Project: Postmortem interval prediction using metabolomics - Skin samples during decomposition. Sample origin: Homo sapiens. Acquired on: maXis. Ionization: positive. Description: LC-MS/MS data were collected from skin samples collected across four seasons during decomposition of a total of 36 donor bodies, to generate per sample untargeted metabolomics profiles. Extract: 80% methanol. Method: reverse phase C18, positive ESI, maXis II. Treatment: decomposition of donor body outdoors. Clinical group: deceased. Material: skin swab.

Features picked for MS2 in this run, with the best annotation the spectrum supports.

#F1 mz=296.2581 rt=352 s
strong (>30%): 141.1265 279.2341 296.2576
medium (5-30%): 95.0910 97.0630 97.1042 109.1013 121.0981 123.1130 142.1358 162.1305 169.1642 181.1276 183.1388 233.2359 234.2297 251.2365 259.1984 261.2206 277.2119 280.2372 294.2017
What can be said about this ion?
Ion formula C18H34NO2+; adduct and structure open. Estimated probability 0.96.
Annotated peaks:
296.2576 = precursor
279.2341 = C18H31O2+ (loss of NH3)
261.2206 = C18H29O+ (loss of H2O + NH3)
251.2365 = C17H31O+ (loss of CH3NO)
183.1388 = C11H19O2+
141.1265 = C9H17O+
109.1013 = C8H13+

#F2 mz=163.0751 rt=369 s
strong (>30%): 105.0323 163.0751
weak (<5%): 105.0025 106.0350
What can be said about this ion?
Ion formula C10H11O2+; adduct and structure open. Possibly formed in the source. Estimated probability 1.00.
Annotated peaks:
163.0751 = precursor
105.0323 = C7H5O+ (loss of C3H6O)

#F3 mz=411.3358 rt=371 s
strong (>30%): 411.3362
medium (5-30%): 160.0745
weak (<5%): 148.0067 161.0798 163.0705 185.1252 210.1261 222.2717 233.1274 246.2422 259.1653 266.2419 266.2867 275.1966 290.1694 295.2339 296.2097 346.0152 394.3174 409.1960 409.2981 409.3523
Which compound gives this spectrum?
Unassigned.

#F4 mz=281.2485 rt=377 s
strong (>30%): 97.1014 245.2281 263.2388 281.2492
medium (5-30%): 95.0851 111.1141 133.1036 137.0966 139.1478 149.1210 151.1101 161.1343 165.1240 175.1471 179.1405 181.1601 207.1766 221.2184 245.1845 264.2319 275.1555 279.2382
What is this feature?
Ion formula C18H33O2+; adduct and structure open. Estimated probability 0.91.
Annotated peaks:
281.2492 = precursor
263.2388 = C18H31O+ (loss of H2O)
245.2281 = C18H29+ (loss of 2 H2O)
207.1766 = C14H23O+ (loss of C4H10O)
181.1601 = C12H21O+
151.1101 = C10H15O+
139.1478 = C10H19+
137.0966 = C9H13O+
97.1014 = C7H13+
95.0851 = C7H11+

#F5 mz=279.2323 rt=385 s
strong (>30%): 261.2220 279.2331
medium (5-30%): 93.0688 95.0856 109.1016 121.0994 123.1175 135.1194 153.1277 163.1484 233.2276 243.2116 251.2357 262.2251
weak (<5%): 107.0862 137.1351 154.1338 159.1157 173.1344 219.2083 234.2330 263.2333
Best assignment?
Ion formula C18H31O2+; adduct and structure open. Estimated probability 1.00.
Annotated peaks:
279.2331 = precursor
261.2220 = C18H29O+ (loss of H2O)
251.2357 = C17H31O+ (loss of CO)
243.2116 = C18H27+ (loss of 2 H2O)
233.2276 = C17H29+ (loss of CH2O2)
163.1484 = C12H19+
153.1277 = C10H17O+
123.1175 = C9H15+
121.0994 = C9H13+
109.1016 = C8H13+
107.0862 = C8H11+
95.0856 = C7H11+
93.0688 = C7H9+

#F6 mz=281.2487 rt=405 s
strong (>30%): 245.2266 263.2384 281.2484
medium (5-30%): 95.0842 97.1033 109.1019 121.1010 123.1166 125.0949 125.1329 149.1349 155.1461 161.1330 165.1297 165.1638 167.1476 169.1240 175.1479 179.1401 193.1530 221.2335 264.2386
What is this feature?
Likely formula C18H32O2 ([M+H]+, ion C18H33O2+). Estimated probability 0.96.
Annotated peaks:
281.2484 = precursor
263.2384 = C18H31O+ (loss of H2O)
245.2266 = C18H29+ (loss of 2 H2O)
169.1240 = C10H17O2+
165.1638 = C12H21+
125.1329 = C9H17+
125.0949 = C8H13O+
123.1166 = C9H15+
121.1010 = C9H13+
109.1019 = C8H13+
95.0842 = C7H11+

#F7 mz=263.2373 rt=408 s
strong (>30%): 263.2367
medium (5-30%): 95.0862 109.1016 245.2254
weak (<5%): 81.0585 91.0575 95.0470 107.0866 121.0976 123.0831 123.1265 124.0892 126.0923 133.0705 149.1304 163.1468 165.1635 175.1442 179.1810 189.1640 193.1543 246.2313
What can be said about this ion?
Ion formula C18H31O+; adduct and structure open. Estimated probability 0.97.
Annotated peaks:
263.2367 = precursor
245.2254 = C18H29+ (loss of H2O)
189.1640 = C14H21+ (loss of C4H10O)
179.1810 = C13H23+ (loss of C5H8O)
165.1635 = C12H21+ (loss of C6H10O)
163.1468 = C12H19+
109.1016 = C8H13+
107.0866 = C8H11+
95.0862 = C7H11+

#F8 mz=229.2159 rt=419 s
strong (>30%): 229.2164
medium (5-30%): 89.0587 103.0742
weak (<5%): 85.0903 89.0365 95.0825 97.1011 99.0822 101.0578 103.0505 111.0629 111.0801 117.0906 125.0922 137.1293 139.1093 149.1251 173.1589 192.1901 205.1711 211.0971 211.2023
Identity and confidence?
Likely formula C14H28O2 ([M+H]+, ion C14H29O2+). Estimated probability 0.93.
Annotated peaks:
229.2164 = precursor
117.0906 = C6H13O2+
111.0801 = C7H11O+
103.0742 = C5H11O2+
99.0822 = C6H11O+
97.1011 = C7H13+
Chance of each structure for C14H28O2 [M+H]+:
Ethyl dodecanoate, CCCCCCCCCCCC(=O)OCC, p=32%
Methyl tridecanoate, CCCCCCCCCCCCC(=O)OC, p=22%
Dodecyl acetate, CCCCCCCCCCCCOC(C)=O, p=14%
not listed, p=32%

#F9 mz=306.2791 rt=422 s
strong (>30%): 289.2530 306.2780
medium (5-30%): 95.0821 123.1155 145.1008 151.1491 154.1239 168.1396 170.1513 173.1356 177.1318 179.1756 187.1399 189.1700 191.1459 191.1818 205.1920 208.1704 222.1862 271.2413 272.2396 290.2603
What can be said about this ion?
Ion formula C20H36NO+; adduct and structure open. Estimated probability 0.91.
Annotated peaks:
306.2780 = precursor
289.2530 = C20H33O+ (loss of NH3)
272.2396 = C19H30N+ (loss of CH6O)
271.2413 = C20H31+ (loss of H2O + NH3)
222.1862 = C14H24NO+ (loss of C6H12)
208.1704 = C13H22NO+ (loss of C7H14)
168.1396 = C10H18NO+
154.1239 = C9H16NO+
151.1491 = C11H19+
145.1008 = C11H13+
123.1155 = C9H15+

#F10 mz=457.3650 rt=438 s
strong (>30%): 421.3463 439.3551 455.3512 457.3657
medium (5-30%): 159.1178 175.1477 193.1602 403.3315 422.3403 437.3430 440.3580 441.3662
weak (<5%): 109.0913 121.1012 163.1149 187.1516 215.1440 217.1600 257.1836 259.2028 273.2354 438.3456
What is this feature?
Ion formula C30H49O3+; adduct and structure open. Estimated probability 0.96.
Annotated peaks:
457.3657 = precursor
439.3551 = C30H47O2+ (loss of H2O)
421.3463 = C30H45O+ (loss of 2 H2O)
217.1600 = C15H21O+
215.1440 = C15H19O+
193.1602 = C13H21O+
175.1477 = C13H19+
159.1178 = C12H15+
121.1012 = C9H13+
Chance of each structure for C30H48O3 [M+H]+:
Lucidadiol, CC(=CCCC(C)C1CCC2(C)C3=C(CCC12C)C1(C)CCC(O)C(C)(C)C1CC3=O)CO, p=14%
not listed, p=86%
